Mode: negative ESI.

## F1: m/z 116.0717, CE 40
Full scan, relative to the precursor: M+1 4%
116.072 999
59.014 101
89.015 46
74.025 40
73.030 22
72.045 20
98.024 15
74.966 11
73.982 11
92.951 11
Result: Composition C5H10NO2-; not identified further. Likely class: Carboxylic acids and derivatives. Confidence 1.00. Eluted at 5.0 min.
Assigned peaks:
59.014 C2H3O2- (C3H7N lost)
72.045 C3H6NO- (C2H4O lost)
73.030 C3H5O2- (C2H5N lost)
74.025 C2H4NO2- (C3H6 lost)
116.072 precursor

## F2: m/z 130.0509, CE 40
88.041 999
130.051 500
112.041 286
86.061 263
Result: Composition C5H8NO3-; not identified further. Likely class: Carboxylic acids and derivatives. Confidence 1.00. Eluted at 5.1 min.
Assigned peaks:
86.061 C4H8NO- (CO2 lost)
88.041 C3H6NO2- (C2H2O lost)
112.041 C5H6NO2- (H2O lost)
130.051 precursor

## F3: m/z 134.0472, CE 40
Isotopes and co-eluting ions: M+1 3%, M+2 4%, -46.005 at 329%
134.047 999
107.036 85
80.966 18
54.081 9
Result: Composition C5H4N5-; not identified further. Confidence 1.00. Eluted at 5.0 min.
Assigned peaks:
107.036 C4H3N4- (HCN lost)
134.047 precursor

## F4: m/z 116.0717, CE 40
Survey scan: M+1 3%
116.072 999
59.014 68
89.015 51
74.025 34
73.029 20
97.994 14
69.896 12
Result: Composition C5H10NO2-; not identified further. Likely class: Carboxylic acids and derivatives. Confidence 1.00. Eluted at 5.2 min.
Assigned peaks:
59.014 C2H3O2- (C3H7N lost)
73.029 C3H5O2- (C2H5N lost)
74.025 C2H4NO2- (C3H6 lost)
116.072 precursor

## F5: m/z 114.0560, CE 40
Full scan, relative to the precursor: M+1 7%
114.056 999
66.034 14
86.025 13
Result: Proline, O=C(O)C1CCCN1 or a close isomer (C5H9NO2, [M-H]-). Likely class: Carboxylic acids and derivatives. Confidence 0.95. Eluted at 5.0 min.
Assigned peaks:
66.034 C4H4N- (CH4O2 lost)
86.025 C3H4NO2- (C2H4 lost)
114.056 precursor
Candidates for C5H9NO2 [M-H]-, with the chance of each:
Proline, O=C(O)C1CCCN1: 0.48
none of these: 0.52

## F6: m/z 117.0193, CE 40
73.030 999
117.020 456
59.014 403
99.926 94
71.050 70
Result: Composition C4H5O4-; not identified further. Confidence 1.00. Eluted at 5.0 min.
Assigned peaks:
59.014 C2H3O2- (C2H2O2 lost)
73.030 C3H5O2- (CO2 lost)
117.020 precursor

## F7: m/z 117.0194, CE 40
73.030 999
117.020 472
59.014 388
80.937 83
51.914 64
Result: Composition C4H5O4-; not identified further. Confidence 0.99. Eluted at 5.2 min.
Assigned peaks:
59.014 C2H3O2- (C2H2O2 lost)
73.030 C3H5O2- (CO2 lost)
117.020 precursor

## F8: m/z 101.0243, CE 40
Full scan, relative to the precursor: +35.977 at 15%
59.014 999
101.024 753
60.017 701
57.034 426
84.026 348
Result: Composition C4H5O3-; not identified further. Confidence 1.00. Eluted at 5.3 min.
Assigned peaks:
57.034 C3H5O- (CO2 lost)
59.014 C2H3O2- (C2H2O lost)
101.024 precursor

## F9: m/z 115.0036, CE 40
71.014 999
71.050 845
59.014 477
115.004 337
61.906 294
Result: Composition C4H3O4-; not identified further. Confidence 1.00. Eluted at 5.1 min.
Assigned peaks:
59.014 C2H3O2- (C2O2 lost)
71.014 C3H3O2- (CO2 lost)
115.004 precursor

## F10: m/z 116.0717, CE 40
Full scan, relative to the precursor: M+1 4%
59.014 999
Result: Composition C5H10NO2-; not identified further. Confidence 1.00. Eluted at 5.1 min.
Assigned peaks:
59.014 C2H3O2- (C3H7N lost)

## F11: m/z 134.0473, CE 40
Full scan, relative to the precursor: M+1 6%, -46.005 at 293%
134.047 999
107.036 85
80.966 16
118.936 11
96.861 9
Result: Composition C5H4N5-; not identified further. Confidence 1.00. Eluted at 5.2 min.
Assigned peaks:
107.036 C4H3N4- (HCN lost)
134.047 precursor

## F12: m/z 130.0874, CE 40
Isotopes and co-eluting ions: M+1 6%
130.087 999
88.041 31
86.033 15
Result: Composition C6H12NO2-; not identified further. Confidence 0.99. Eluted at 5.0 min.
Assigned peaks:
88.041 C3H6NO2- (C3H6 lost)
130.087 precursor

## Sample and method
Sample origin: Homo sapiens
MS platform: Thermo Q Exactive Plus Orbitrap
Sample: clinical group: glioblastoma; material: peripheral blood myeloid cells; chromatography: HILIC; Water''s Xbridge amide (100 x 3mm, 3.5 um); treatment: PBMC
Dataset: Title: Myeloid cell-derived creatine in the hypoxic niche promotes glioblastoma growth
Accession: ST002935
